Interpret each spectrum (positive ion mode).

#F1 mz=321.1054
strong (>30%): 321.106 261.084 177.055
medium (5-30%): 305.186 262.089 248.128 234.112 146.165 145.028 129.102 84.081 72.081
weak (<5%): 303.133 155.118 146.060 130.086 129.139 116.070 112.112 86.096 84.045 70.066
Ion formula C13H18N2NaO6+; adduct and structure open. Another ion of the same compound would help confirm this. (p = 0.93). RT = 0.9 min.
Peak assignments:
- 70.066 C4H8N+
- 72.081 C4H10N+
- 84.081 C5H10N+
- 112.112 C7H14N+
- 129.102 C6H13N2O+
- 145.028 C9H5O2+
- 155.118 C8H15N2O+
- 177.055 C10H9O3+
- 234.112 C13H16NO3+ (loss of H2NNaO3)
- 261.084 C11H14N2NaO4+ (loss of C2H4O2)
- 321.106 precursor

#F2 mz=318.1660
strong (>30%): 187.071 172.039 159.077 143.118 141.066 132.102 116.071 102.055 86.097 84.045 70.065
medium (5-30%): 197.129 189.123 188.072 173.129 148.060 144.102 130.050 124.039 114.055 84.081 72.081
C13H24N3O6+; most likely C13H23N3O6 as [M+H]+. No structure assigned. (p = 0.96). RT = 0.9 min.
Peak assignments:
- 70.065 C4H8N+
- 72.081 C4H10N+
- 84.045 C4H6NO+
- 84.081 C5H10N+
- 86.097 C5H12N+
- 102.055 C4H8NO2+
- 114.055 C5H8NO2+
- 116.071 C5H10NO2+
- 124.039 C6H6NO2+
- 130.050 C5H8NO3+
- 132.102 C6H14NO2+
- 141.066 C6H9N2O2+
- 143.118 C7H15N2O+
- 144.102 C7H14NO2+
- 148.060 C5H10NO4+
- 159.077 C6H11N2O3+
- 172.039 C10H6NO2+
- 173.129 C8H17N2O2+
- 187.071 C7H11N2O4+
- 189.123 C8H17N2O3+
- 197.129 C10H17N2O2+

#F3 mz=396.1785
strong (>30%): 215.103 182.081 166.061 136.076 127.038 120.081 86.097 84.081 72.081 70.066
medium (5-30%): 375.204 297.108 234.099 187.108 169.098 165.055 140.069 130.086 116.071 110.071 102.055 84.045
C18H26N3O7+; most likely C18H25N3O7 as [M+H]+. No structure assigned. (p = 0.96). RT = 0.9 min.
Peak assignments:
- 70.066 C4H8N+
- 72.081 C4H10N+
- 84.045 C4H6NO+
- 84.081 C5H10N+
- 86.097 C5H12N+
- 102.055 C4H8NO2+
- 110.071 C5H8N3+
- 116.071 C5H10NO2+
- 120.081 C8H10N+
- 127.038 C6H7O3+
- 130.086 C6H12NO2+
- 136.076 C8H10NO+
- 165.055 C9H9O3+
- 166.061 C7H8N3O2+
- 169.098 C8H13N2O2+
- 182.081 C9H12NO3+
- 187.108 C8H15N2O3+
- 215.103 C9H15N2O4+
- 234.099 C12H14N2O3+•
- 297.108 C13H17N2O6+ (loss of C5H9NO)
Possible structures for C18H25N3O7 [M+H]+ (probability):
- Val-Asp-Tyr, CC(C)C(N)C(=O)NC(CC(=O)O)C(=O)NC(Cc1ccc(O)cc1)C(=O)O: 0.26
- Asp-Val-Tyr, CC(C)C(NC(=O)C(N)CC(=O)O)C(=O)NC(Cc1ccc(O)cc1)C(=O)O: 0.04
- something else: 0.70

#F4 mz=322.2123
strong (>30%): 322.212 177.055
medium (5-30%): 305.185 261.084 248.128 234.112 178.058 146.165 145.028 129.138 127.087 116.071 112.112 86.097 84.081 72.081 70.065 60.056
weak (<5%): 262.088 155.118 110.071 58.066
C17H28N3O3+; most likely C17H27N3O3 as [M+H]+. No structure assigned. (p = 0.99). RT = 0.9 min.
Peak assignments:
- 70.065 C4H8N+
- 72.081 C4H10N+
- 84.081 C5H10N+
- 86.097 C5H12N+
- 112.112 C7H14N+
- 116.071 C5H10NO2+
- 127.087 C6H11N2O+
- 129.138 C7H17N2+
- 145.028 C9H5O2+
- 146.165 C7H20N3+
- 177.055 C10H9O3+
- 234.112 C13H16NO3+ (loss of C4H12N2)
- 248.128 C14H18NO3+ (loss of C3H10N2)
- 305.185 C17H25N2O3+ (loss of NH3)
- 322.212 precursor
Possible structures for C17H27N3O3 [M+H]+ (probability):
- COc1cc(C=CC(=O)NCCCCNCCCN)ccc1O: 0.30
- COc1cc(C=CC(=O)NCCCNCCCCN)ccc1O (in silico): 0.05
- something else: 0.65

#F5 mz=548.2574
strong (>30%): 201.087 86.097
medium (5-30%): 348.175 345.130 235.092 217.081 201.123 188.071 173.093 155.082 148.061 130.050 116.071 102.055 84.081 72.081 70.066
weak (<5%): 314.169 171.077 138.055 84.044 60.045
C22H38N5O11+; most likely C22H37N5O11 as [M+H]+. No structure assigned. Class: Polypeptides. (p = 0.98). RT = 1.0 min.
Peak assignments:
- 60.045 C2H6NO+
- 70.066 C4H8N+
- 72.081 C4H10N+
- 84.044 C4H6NO+
- 84.081 C5H10N+
- 86.097 C5H12N+
- 102.055 C4H8NO2+
- 116.071 C5H10NO2+
- 130.050 C5H8NO3+
- 138.055 C7H8NO2+
- 155.082 C7H11N2O2+
- 171.077 C7H11N2O3+
- 173.093 C7H13N2O3+
- 188.071 C11H10NO2+
- 201.087 C8H13N2O4+
- 201.123 C9H17N2O3+
- 217.081 C8H13N2O5+
- 235.092 C8H15N2O6+
- 345.130 C14H21N2O8+
- 348.175 C14H26N3O7+

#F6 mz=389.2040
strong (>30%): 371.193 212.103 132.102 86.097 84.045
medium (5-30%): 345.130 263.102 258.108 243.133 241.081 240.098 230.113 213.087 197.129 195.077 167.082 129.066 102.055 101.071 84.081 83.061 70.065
C16H29N4O7+; most likely C16H28N4O7 as [M+H]+. No structure assigned. Class: Carboxylic acids and derivatives. (p = 0.98). RT = 1.0 min.
Peak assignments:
- 70.065 C4H8N+
- 83.061 C4H7N2+
- 84.045 C4H6NO+
- 84.081 C5H10N+
- 86.097 C5H12N+
- 101.071 C4H9N2O+
- 102.055 C4H8NO2+
- 129.066 C5H9N2O2+
- 132.102 C6H14NO2+
- 167.082 C8H11N2O2+
- 195.077 C9H11N2O3+
- 197.129 C10H17N2O2+
- 212.103 C9H14N3O3+
- 213.087 C9H13N2O4+
- 230.113 C9H16N3O4+
- 240.098 C10H14N3O4+
- 241.081 C10H13N2O5+
- 243.133 C11H19N2O4+
- 258.108 C10H16N3O5+
- 263.102 C13H15N2O4+
- 371.193 C16H27N4O6+ (loss of H2O)
Possible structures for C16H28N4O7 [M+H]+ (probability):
- Gln-Glu-Leu, CC(C)CC(NC(=O)C(CCC(=O)O)NC(=O)C(N)CCC(N)=O)C(=O)O: 0.34
- Gln-Glu-Ile, CCC(C)C(NC(=O)C(CCC(=O)O)NC(=O)C(N)CCC(N)=O)C(=O)O: 0.09
- Glu-Gln-Leu, CC(C)CC(NC(=O)C(CCC(N)=O)NC(=O)C(N)CCC(=O)O)C(=O)O: 0.08
- something else: 0.49

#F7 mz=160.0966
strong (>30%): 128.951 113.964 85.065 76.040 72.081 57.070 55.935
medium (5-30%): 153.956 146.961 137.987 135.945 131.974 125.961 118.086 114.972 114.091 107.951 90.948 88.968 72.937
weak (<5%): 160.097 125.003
C7H14NO3+; most likely C7H13NO3 as [M+H]+. No structure assigned. Class: Carboxylic acids and derivatives. (p = 0.95). RT = 1.0 min.
Peak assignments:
- 57.070 C4H9+
- 72.081 C4H10N+ (loss of C3H4O3)
- 76.040 C2H6NO2+ (loss of C5H8O)
- 85.065 C5H9O+ (loss of C2H5NO2)
- 114.091 C6H12NO+ (loss of CH2O2)
- 118.086 C5H12NO2+ (loss of C2H2O)
- 160.097 precursor
Possible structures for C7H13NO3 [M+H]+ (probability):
- Gly-C5:0, CCCCC(=O)NCC(=O)O: 0.29
- Isovalerylglycine, CC(C)CC(=O)NCC(=O)O: 0.15
- 2-methylbutyrylglycine, CCC(C)C(=O)NCC(=O)O: 0.05
- something else: 0.51

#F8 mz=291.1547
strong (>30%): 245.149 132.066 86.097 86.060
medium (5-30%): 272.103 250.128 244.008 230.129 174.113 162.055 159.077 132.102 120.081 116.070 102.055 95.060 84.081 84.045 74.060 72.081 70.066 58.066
C12H23N2O6+; most likely C12H22N2O6 as [M+H]+. No structure assigned. Class: Carboxylic acids and derivatives. (p = 0.94). RT = 1.1 min.
Peak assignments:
- 58.066 C3H8N+
- 70.066 C4H8N+
- 72.081 C4H10N+
- 74.060 C3H8NO+
- 84.045 C4H6NO+
- 84.081 C5H10N+
- 86.060 C4H8NO+
- 86.097 C5H12N+
- 95.060 C5H7N2+
- 102.055 C4H8NO2+
- 116.070 C5H10NO2+
- 120.081 C8H10N+
- 132.066 C5H10NO3+
- 132.102 C6H14NO2+
- 159.077 C6H11N2O3+
- 162.055 C9H8NO2+
- 174.113 C8H16NO3+
- 245.149 C11H21N2O4+ (loss of CH2O2)
- 250.128 C10H20NO6+ (loss of C2H3N)

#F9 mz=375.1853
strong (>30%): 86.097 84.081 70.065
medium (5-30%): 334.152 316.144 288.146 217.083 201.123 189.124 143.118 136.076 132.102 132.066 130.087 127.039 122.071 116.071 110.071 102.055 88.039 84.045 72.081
C15H27N4O7+; most likely C15H26N4O7 as [M+H]+. No structure assigned. (p = 0.93). RT = 1.1 min.
Peak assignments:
- 70.065 C4H8N+
- 72.081 C4H10N+
- 84.045 C4H6NO+
- 84.081 C5H10N+
- 86.097 C5H12N+
- 88.039 C3H6NO2+
- 102.055 C4H8NO2+
- 110.071 C5H8N3+
- 116.071 C5H10NO2+
- 122.071 C6H8N3+
- 127.039 C6H7O3+
- 130.087 C6H12NO2+
- 132.066 C5H10NO3+
- 132.102 C6H14NO2+
- 136.076 C8H10NO+
- 143.118 C7H15N2O+
- 189.124 C8H17N2O3+
- 201.123 C9H17N2O3+
- 217.083 C8H13N2O5+
- 288.146 C13H22NO6+ (loss of C2H5N3O)

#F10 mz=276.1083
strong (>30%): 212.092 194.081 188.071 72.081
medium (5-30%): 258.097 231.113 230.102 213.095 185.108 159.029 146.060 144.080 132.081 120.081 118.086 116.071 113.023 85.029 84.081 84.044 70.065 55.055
Ion formula C11H18NO7+; adduct and structure open. Class: Carboxylic acids and derivatives. (p = 1.00). RT = 1.2 min.
Peak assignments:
- 55.055 C4H7+
- 70.065 C4H8N+
- 72.081 C4H10N+
- 84.044 C4H6NO+
- 84.081 C5H10N+
- 85.029 C4H5O2+
- 113.023 C5H5O3+
- 116.071 C5H10NO2+
- 118.086 C5H12NO2+
- 120.081 C8H10N+
- 132.081 C9H10N+
- 144.080 C10H10N+
- 146.060 C9H8NO+
- 159.029 C6H7O5+
- 194.081 C10H12NO3+ (loss of CH6O4)
- 212.092 C10H14NO4+ (loss of CH2O2 + H2O)
- 230.102 C10H16NO5+ (loss of CH2O2)
- 258.097 C11H16NO6+ (loss of H2O)

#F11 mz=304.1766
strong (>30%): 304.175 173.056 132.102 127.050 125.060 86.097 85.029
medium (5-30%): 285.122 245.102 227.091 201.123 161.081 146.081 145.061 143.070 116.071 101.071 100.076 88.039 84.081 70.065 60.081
acylcarnitine; CAR 7:1;O2; C14H25NO6; [M+H]+. RT = 1.2 min.
Peak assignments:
- 60.081 C3H10N+
- 70.065 C4H8N+
- 84.081 C5H10N+
- 85.029 C4H5O2+
- 86.097 C5H12N+
- 88.039 C3H6NO2+
- 100.076 C5H10NO+
- 116.071 C5H10NO2+
- 125.060 C7H9O2+
- 132.102 C6H14NO2+
- 143.070 C7H11O3+
- 146.081 C6H12NO3+
- 161.081 C7H13O4+
- 227.091 C11H15O5+ (loss of C3H11NO)
- 245.102 C11H17O6+ (loss of C3H9N)
- 304.175 precursor

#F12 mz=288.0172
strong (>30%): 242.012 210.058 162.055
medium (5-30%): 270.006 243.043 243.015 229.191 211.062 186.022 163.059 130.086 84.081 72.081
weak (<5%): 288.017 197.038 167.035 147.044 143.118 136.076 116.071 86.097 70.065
C10H10NO7S+; most likely C10H9NO7S as [M+H]+. No structure assigned. (p = 0.91). RT = 1.2 min.
Peak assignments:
- 162.055 C9H8NO2+
- 186.022 C7H8NO3S+
- 242.012 C9H8NO5S+ (loss of CH2O2)
- 270.006 C10H8NO6S+ (loss of H2O)
- 288.017 precursor
Possible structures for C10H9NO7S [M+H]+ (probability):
- O=C(O)CC1C(=O)Nc2ccc(OS(=O)(=O)O)cc21 (in silico): 0.11
- something else: 0.89

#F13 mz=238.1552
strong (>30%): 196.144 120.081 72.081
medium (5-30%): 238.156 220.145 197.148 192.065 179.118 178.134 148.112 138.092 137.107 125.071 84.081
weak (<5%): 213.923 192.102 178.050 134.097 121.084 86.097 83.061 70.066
C12H20N3O2+; most likely C12H19N3O2 as [M+H]+. No structure assigned. (p = 0.79). RT = 1.2 min.
Peak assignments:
- 72.081 C4H10N+
- 84.081 C5H10N+
- 120.081 C8H10N+
- 125.071 C6H9N2O+
- 137.107 C8H13N2+
- 138.092 C8H12NO+
- 148.112 C10H14N+ (loss of C2H6N2O2)
- 178.134 C10H16N3+ (loss of C2H4O2)
- 179.118 C10H15N2O+ (loss of C2H5NO)
- 196.144 C10H18N3O+ (loss of C2H2O)
- 220.145 C12H18N3O+ (loss of H2O)
- 238.156 precursor

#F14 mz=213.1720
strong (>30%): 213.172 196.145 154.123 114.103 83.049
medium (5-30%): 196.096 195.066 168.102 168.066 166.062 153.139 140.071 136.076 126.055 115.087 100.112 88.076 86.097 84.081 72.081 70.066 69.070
C10H21N4O+; most likely C10H20N4O as [M+H]+. No structure assigned. (p = 0.98). RT = 1.2 min.
Peak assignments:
- 69.070 C5H9+
- 70.066 C4H8N+
- 72.081 C4H10N+
- 83.049 C5H7O+
- 84.081 C5H10N+
- 86.097 C5H12N+
- 88.076 C4H10NO+
- 100.112 C6H14N+
- 114.103 C5H12N3+ (loss of C5H9NO)
- 115.087 C5H11N2O+ (loss of C5H10N2)
- 153.139 C9H17N2+ (loss of CH4N2O)
- 154.123 C9H16NO+ (loss of CH5N3)
- 196.145 C10H18N3O+ (loss of NH3)
- 213.172 precursor
Possible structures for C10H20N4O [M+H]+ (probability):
- CC(C)=CC(=O)NCCCCNC(=N)N (in silico): 0.04
- CC=C(C)C(=O)NCCCCNC(=N)N (in silico): 0.03
- CCC=CC(=O)NCCCCNC(=N)N (in silico): 0.03
- something else: 0.90

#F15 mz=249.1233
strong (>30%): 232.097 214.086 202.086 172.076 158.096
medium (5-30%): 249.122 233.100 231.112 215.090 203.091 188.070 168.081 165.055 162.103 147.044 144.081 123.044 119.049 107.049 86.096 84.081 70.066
Ion formula C13H17N2O3+; adduct and structure open. (p = 0.99). RT = 1.2 min.
Peak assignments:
- 70.066 C4H8N+
- 84.081 C5H10N+
- 86.096 C5H12N+
- 107.049 C7H7O+
- 119.049 C8H7O+
- 123.044 C7H7O2+
- 144.081 C10H10N+
- 147.044 C9H7O2+
- 158.096 C11H12N+ (loss of C2H5NO3)
- 165.055 C9H9O3+ (loss of C4H8N2)
- 168.081 C12H10N+ (loss of CH7NO3)
- 172.076 C11H10NO+ (loss of C2H7NO2)
- 188.070 C11H10NO2+ (loss of C2H7NO)
- 202.086 C12H12NO2+ (loss of CH5NO)
- 214.086 C13H12NO2+ (loss of H2O + NH3)
- 231.112 C13H15N2O2+ (loss of H2O)
- 232.097 C13H14NO3+ (loss of NH3)
- 249.122 precursor

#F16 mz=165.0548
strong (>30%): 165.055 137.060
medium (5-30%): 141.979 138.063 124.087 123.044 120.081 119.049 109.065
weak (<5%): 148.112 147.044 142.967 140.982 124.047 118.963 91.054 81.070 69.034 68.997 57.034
Ion formula C9H9O3+; adduct and structure open. (p = 1.00) May be an in-source fragment of F15. RT = 1.3 min.
Peak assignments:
- 109.065 C7H9O+ (loss of C2O2)
- 119.049 C8H7O+ (loss of CH2O2)
- 123.044 C7H7O2+ (loss of C2H2O)
- 137.060 C8H9O2+ (loss of CO)
- 165.055 precursor

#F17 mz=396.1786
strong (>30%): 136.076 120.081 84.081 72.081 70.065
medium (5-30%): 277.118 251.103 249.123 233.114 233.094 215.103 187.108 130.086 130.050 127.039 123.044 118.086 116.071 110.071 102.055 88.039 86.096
C18H26N3O7+; most likely C18H25N3O7 as [M+H]+. No structure assigned. (p = 0.95). RT = 1.3 min.
Peak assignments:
- 70.065 C4H8N+
- 72.081 C4H10N+
- 84.081 C5H10N+
- 86.096 C5H12N+
- 88.039 C3H6NO2+
- 102.055 C4H8NO2+
- 110.071 C5H8N3+
- 116.071 C5H10NO2+
- 118.086 C5H12NO2+
- 120.081 C8H10N+
- 123.044 C7H7O2+
- 127.039 C6H7O3+
- 130.050 C5H8NO3+
- 130.086 C6H12NO2+
- 136.076 C8H10NO+
- 187.108 C8H15N2O3+
- 215.103 C9H15N2O4+
- 233.094 C15H11N3+•
- 233.114 C9H17N2O5+
- 249.123 C13H17N2O3+
- 251.103 C12H15N2O4+
- 277.118 C14H17N2O4+

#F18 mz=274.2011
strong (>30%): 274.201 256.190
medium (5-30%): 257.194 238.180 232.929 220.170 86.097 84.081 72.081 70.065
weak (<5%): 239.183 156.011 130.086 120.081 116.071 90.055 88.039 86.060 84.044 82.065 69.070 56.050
C14H28NO4+; most likely C14H27NO4 as [M+H]+. No structure assigned. (p = 0.84). RT = 1.3 min.
Peak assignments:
- 56.050 C3H6N+
- 69.070 C5H9+
- 70.065 C4H8N+
- 72.081 C4H10N+
- 82.065 C5H8N+
- 84.044 C4H6NO+
- 84.081 C5H10N+
- 86.060 C4H8NO+
- 86.097 C5H12N+
- 88.039 C3H6NO2+
- 90.055 C3H8NO2+
- 116.071 C5H10NO2+
- 120.081 C8H10N+
- 130.086 C6H12NO2+
- 220.170 C14H22NO+ (loss of 3 H2O)
- 238.180 C14H24NO2+ (loss of 2 H2O)
- 256.190 C14H26NO3+ (loss of H2O)
- 274.201 precursor

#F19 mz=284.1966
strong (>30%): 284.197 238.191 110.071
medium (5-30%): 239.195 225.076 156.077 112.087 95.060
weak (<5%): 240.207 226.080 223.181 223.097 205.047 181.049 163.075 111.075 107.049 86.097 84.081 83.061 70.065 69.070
C14H26N3O3+; most likely C14H25N3O3 as [M+H]+. No structure assigned. Class: Carboxylic acids and derivatives. (p = 0.91). RT = 1.3 min.
Peak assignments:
- 69.070 C5H9+
- 84.081 C5H10N+
- 95.060 C5H7N2+
- 110.071 C5H8N3+
- 112.087 C5H10N3+
- 156.077 C6H10N3O2+
- 238.191 C13H24N3O+ (loss of CH2O2)
- 284.197 precursor
Possible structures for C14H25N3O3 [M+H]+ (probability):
- CCCCCCCC(O)NC(Cc1cnc[nH]1)C(=O)O (in silico): 0.13
- something else: 0.87

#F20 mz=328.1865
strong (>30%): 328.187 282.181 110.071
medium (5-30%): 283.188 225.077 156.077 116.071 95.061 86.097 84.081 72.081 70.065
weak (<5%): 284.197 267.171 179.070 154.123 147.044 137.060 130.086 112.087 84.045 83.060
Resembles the [M+H]+ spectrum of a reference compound (CCCCCCCCC(=O)NC(Cc1c[nH]cn1)C(=O)O, m/z 296.1969); the precursor differs by +O2. (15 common, 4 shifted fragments) Likely C15H25N3O5, observed as [M+H]+. Treat the relationship as a lead only. RT = 1.3 min.
Peak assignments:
- 70.065 C4H8N+
- 72.081 C4H10N+
- 83.060 C4H7N2+
- 84.045 C4H6NO+
- 84.081 C5H10N+
- 86.097 C5H12N+
- 95.061 C5H7N2+
- 110.071 C5H8N3+
- 112.087 C5H10N3+
- 116.071 C5H10NO2+
- 156.077 C6H10N3O2+
- 267.171 C14H23N2O3+ (loss of CH3NO2)
- 282.181 C14H24N3O3+ (loss of CH2O2)
- 284.197 C14H26N3O3+ (loss of CO2)
- 328.187 precursor

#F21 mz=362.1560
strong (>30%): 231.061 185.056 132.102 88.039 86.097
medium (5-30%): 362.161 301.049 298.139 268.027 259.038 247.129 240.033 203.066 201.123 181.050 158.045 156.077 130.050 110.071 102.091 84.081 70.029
C14H24N3O8+; most likely C14H23N3O8 as [M+H]+. No structure assigned. (p = 0.96). RT = 1.3 min.
Peak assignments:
- 70.029 C3H4NO+
- 84.081 C5H10N+
- 86.097 C5H12N+
- 88.039 C3H6NO2+
- 102.091 C5H12NO+
- 110.071 C5H8N3+
- 130.050 C5H8NO3+
- 132.102 C6H14NO2+
- 156.077 C6H10N3O2+
- 158.045 C6H8NO4+
- 181.050 C9H9O4+
- 185.056 C7H9N2O4+
- 201.123 C9H17N2O3+
- 203.066 C7H11N2O5+
- 231.061 C8H11N2O6+
- 247.129 C10H19N2O5+
- 298.139 C13H20N3O5+ (loss of CH2O2 + H2O)
Possible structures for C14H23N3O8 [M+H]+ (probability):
- Asp-Asp-Ile, CCC(C)C(NC(=O)C(CC(=O)O)NC(=O)C(N)CC(=O)O)C(=O)O: 0.12
- Asp-Asp-Leu, CC(C)CC(NC(=O)C(CC(=O)O)NC(=O)C(N)CC(=O)O)C(=O)O: 0.11
- something else: 0.77

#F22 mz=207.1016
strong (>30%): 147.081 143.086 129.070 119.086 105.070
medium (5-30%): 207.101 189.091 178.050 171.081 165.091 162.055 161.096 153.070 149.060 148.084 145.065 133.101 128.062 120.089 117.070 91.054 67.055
Ion formula C12H15O3+; adduct and structure open. (p = 1.00). RT = 1.4 min.
Peak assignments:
- 67.055 C5H7+
- 91.054 C7H7+
- 105.070 C8H9+
- 117.070 C9H9+ (loss of C3H6O3)
- 119.086 C9H11+ (loss of C3H4O3)
- 129.070 C10H9+ (loss of C2H6O3)
- 133.101 C10H13+ (loss of C2H2O3)
- 143.086 C11H11+ (loss of CH2O2 + H2O)
- 145.065 C10H9O+ (loss of C2H6O2)
- 147.081 C10H11O+ (loss of C2H4O2)
- 149.060 C9H9O2+ (loss of C3H6O)
- 153.070 C12H9+ (loss of 3 H2O)
- 161.096 C11H13O+ (loss of CH2O2)
- 165.091 C10H13O2+ (loss of C2H2O)
- 171.081 C12H11O+ (loss of 2 H2O)
- 189.091 C12H13O2+ (loss of H2O)
- 207.101 precursor

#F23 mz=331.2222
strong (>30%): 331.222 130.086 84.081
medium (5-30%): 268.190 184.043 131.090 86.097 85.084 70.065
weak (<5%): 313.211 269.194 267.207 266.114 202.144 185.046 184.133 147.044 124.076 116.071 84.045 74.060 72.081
C16H31N2O5+; most likely C16H30N2O5 as [M+H]+. No structure assigned. Class: Carboxylic acids and derivatives. (p = 0.94). RT = 1.4 min.
Peak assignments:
- 70.065 C4H8N+
- 72.081 C4H10N+
- 84.081 C5H10N+
- 86.097 C5H12N+
- 116.071 C5H10NO2+
- 130.086 C6H12NO2+
- 184.133 C10H18NO2+
- 268.190 C15H26NO3+ (loss of CH5NO2)
- 331.222 precursor
Possible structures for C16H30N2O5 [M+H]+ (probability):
- NC(CCCCNC(=O)CCCCCCCCC(=O)O)C(=O)O (in silico): 0.12
- NCCCCC(NC(=O)CCCCCCCCC(=O)O)C(=O)O (in silico): 0.07
- something else: 0.81

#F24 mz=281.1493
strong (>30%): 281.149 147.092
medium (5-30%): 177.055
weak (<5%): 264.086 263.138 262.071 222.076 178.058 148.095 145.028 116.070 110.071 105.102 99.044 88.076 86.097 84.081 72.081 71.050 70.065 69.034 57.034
Ion formula C14H21N2O4+; adduct and structure open. (p = 0.92). RT = 1.4 min.
Peak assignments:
- 70.065 C4H8N+
- 84.081 C5H10N+
- 145.028 C9H5O2+
- 147.092 C9H11N2+
- 177.055 C10H9O3+
- 281.149 precursor

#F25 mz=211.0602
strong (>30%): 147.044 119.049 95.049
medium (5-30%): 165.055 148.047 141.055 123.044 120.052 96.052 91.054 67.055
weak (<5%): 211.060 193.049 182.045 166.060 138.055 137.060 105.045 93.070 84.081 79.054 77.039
Ion formula C10H11O5+; adduct and structure open. Possibly formed in the source. (p = 1.00). RT = 1.4 min.
Peak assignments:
- 67.055 C5H7+
- 91.054 C7H7+
- 95.049 C6H7O+
- 119.049 C8H7O+ (loss of C2H4O4)
- 123.044 C7H7O2+ (loss of C3H4O3)
- 137.060 C8H9O2+ (loss of C2H2O3)
- 141.055 C7H9O3+ (loss of C3H2O2)
- 147.044 C9H7O2+ (loss of CH2O2 + H2O)
- 165.055 C9H9O3+ (loss of CH2O2)
- 211.060 precursor

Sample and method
Species: Mus musculus
Mass spectrometer: Q Exactive
Study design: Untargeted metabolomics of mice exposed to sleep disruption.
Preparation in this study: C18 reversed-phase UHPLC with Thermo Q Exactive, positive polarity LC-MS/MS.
Treatment: sleep disruption (group not specified)
Method: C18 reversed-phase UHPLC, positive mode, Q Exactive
Strain: C57BL/6N
Title: ONR MouseStudy
Repository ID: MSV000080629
